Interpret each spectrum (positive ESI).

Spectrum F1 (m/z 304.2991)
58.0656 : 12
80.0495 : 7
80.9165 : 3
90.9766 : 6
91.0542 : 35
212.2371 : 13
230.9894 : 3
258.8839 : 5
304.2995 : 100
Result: [M]+ of C21H38N: Benzododecinium, CCCCCCCCCCCC[N+](C)(C)Cc1ccccc1, or an isomer much like it. Confidence 0.93. Observed at 10.5 min.
Candidates for C21H38N [M]+, with the chance of each: Benzododecinium, CCCCCCCCCCCC[N+](C)(C)Cc1ccccc1, p=0.47; something else, p=0.53

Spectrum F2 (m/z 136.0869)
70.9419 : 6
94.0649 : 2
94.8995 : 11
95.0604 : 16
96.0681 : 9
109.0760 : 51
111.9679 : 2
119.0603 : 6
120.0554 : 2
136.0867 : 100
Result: Ion formula C7H10N3+; adduct and structure open. Confidence 1.00. Observed at 6.0 min.

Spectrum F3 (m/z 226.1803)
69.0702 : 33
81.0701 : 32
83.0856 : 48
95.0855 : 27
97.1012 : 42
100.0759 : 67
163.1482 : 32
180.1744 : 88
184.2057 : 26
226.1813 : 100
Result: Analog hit: FA 13:1;O2 | [M+H-H2O]+ | delta -0.9840 | +HN -O. (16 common, 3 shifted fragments) Ion formula C13H24NO2+. The link is tentative. Observed at 10.2 min.

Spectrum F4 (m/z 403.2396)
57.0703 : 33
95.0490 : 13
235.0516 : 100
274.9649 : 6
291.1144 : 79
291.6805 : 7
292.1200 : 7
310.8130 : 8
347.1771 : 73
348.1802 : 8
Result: Ion C24H36O3P+, likely [M+H]+ of C24H35O3P; structure open. Confidence 0.97. Observed at 11.0 min.
Candidates for C24H35O3P [M+H]+, with the chance of each: CC(C)(C)c1ccc(OP(O)Oc2ccc(C(C)(C)C)cc2C(C)(C)C)cc1, p=0.12; CC(C)(C)c1ccc(OP(O)Oc2ccccc2C(C)(C)C)c(C(C)(C)C)c1, p=0.09; CCCCOP(Oc1ccc(C(C)(C)C)cc1)Oc1ccc(C(C)(C)C)cc1 (in silico), p=0.04; something else, p=0.75

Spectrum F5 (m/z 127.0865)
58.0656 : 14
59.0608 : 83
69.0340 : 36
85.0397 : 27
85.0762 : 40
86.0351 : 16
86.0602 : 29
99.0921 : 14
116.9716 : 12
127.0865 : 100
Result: Ion formula C6H11N2O+; adduct and structure open. Confidence 1.00. Observed at 13.1 min.

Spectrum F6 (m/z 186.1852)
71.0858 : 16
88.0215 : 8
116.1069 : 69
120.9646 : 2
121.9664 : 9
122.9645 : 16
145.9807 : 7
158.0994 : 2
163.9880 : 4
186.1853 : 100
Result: Ion C11H24NO+, likely [M+H]+ of C11H23NO; structure open. Confidence 0.97. Observed at 10.5 min.
Candidates for C11H23NO [M+H]+, with the chance of each: CCC(C)CNC(=O)C(C)C(C)C (in silico), p=0.10; N-[(2S)-2-methylbutyl]hexanamide, CCCCCC(=O)NCC(C)CC, p=0.06; 3-methyl-N-(2-methylbutyl)pentanamide, CCC(C)CNC(=O)CC(C)CC, p=0.06; N-pentylhexanamide, CCCCCNC(=O)CCCCC, p=0.04; something else, p=0.74

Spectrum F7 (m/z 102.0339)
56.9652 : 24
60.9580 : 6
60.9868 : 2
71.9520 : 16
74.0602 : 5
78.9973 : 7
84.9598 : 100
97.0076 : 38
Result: Unassigned. Observed at 9.5 min.

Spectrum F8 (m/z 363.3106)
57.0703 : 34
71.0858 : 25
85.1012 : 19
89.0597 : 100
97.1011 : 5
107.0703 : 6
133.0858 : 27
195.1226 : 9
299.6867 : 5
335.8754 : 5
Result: Tentative: 3,6,9,12-Tetraoxatetracosan-1-ol (C20H42O5, [M+H]+), CCCCCCCCCCCCOCCOCCOCCOCCO, or a close isomer. Branching and double-bond position are not determined by this spectrum. Observed at 10.7 min.

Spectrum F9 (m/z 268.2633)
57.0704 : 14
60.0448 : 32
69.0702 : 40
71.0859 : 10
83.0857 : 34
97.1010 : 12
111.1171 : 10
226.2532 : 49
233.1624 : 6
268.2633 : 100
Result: Ion C17H34NO+, likely [M+H]+ of C17H33NO; structure open. Confidence 0.77. Observed at 13.8 min.
Candidates for C17H33NO [M+H]+, with the chance of each: N-[(E)-pentadec-2-enyl]acetamide, CCCCCCCCCCCCC=CCNC(C)=O, p=0.26; something else, p=0.74

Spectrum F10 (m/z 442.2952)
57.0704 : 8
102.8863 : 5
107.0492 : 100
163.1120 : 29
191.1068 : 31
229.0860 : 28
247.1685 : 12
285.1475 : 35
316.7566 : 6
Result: Ion C27H40NO4+, likely [M+NH4]+ of C27H36O4; structure open. Confidence 0.96. Observed at 10.7 min.

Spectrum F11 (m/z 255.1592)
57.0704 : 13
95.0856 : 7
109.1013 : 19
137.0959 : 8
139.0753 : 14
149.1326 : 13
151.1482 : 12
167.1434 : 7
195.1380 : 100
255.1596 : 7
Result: Ion C14H23O4+, likely [M+H]+ of C14H22O4; structure open. Confidence 0.91. Observed at 10.3 min.

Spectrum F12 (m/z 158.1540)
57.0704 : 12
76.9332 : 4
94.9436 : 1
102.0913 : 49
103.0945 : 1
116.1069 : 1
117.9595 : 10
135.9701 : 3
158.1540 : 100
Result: Ion C9H20NO+, likely [M+H]+ of C9H19NO; structure open. Confidence 0.91. Observed at 10.3 min.

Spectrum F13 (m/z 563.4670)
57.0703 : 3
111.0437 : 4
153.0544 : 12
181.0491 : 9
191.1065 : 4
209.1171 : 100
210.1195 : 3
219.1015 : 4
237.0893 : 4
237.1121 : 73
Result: Ion formula C35H63O5+; adduct and structure open. Confidence 0.98. Observed at 11.9 min.

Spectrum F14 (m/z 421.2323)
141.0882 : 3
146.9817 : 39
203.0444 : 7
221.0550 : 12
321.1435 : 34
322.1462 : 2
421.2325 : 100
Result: Ion C18H39NaO7P+, likely [M+Na]+ of C18H39O7P; structure open. Confidence 1.00. Observed at 10.6 min.

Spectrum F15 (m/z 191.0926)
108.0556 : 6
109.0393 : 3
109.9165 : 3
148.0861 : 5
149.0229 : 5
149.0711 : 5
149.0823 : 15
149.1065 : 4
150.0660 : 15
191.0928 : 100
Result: Ion formula C9H11N4O+; adduct and structure open. Confidence 1.00. Observed at 11.1 min.

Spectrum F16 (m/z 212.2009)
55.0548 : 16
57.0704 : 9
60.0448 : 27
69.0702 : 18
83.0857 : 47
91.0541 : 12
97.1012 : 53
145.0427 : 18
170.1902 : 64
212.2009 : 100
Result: Ion formula C13H26NO+; adduct and structure open. Confidence 1.00. Observed at 13.8 min.

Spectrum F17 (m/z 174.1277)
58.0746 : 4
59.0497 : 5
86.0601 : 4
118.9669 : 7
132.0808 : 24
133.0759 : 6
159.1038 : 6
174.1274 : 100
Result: Ion formula C12H16N+; adduct and structure open. Confidence 0.99. Observed at 13.0 min.
Candidates, with the chance of each: Pentedrone, CCCC(NC)C(=O)c1ccccc1 as [M+H-H2O]+, p=0.20; 1-isocyano-2,3-dimethyl-4-propan-2-ylbenzene, [C-]#[N+]c1ccc(C(C)C)c(C)c1C as [M+H]+, p=0.03; something else, p=0.77

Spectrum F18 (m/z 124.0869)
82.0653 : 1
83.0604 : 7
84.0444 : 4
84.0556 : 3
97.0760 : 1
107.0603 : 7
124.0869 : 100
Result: Ion formula C6H10N3+; adduct and structure open. Confidence 1.00. Observed at 13.2 min.

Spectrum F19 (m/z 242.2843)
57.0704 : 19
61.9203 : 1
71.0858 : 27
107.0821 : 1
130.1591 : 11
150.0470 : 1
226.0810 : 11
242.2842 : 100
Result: Ion formula C16H36N+; adduct and structure open. Likely class: Organonitrogen compounds. Confidence 1.00. Observed at 10.4 min.

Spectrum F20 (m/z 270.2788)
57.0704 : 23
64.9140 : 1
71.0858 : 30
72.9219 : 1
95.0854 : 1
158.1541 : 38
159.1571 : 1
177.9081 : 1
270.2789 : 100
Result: Ion C17H36NO+, likely [M+H]+ of C17H35NO; structure open. Confidence 0.97. Observed at 10.8 min.
Candidates for C17H35NO [M+H]+, with the chance of each: N,N-bis(2-ethylhexyl)formamide, CCCCC(CC)CN(C=O)CC(CC)CCCC, p=0.17; N,N-dioctylformamide, CCCCCCCCN(C=O)CCCCCCCC, p=0.06; N-octylnonanamide, CCCCCCCCNC(=O)CCCCCCCC, p=0.04; something else, p=0.73

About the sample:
Instrument: Q Exactive
Sample: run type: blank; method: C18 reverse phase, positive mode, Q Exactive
Dataset: ONR Primary - Stool
Keywords: sleep, GNPS, ONR, Stool, Metabolomics
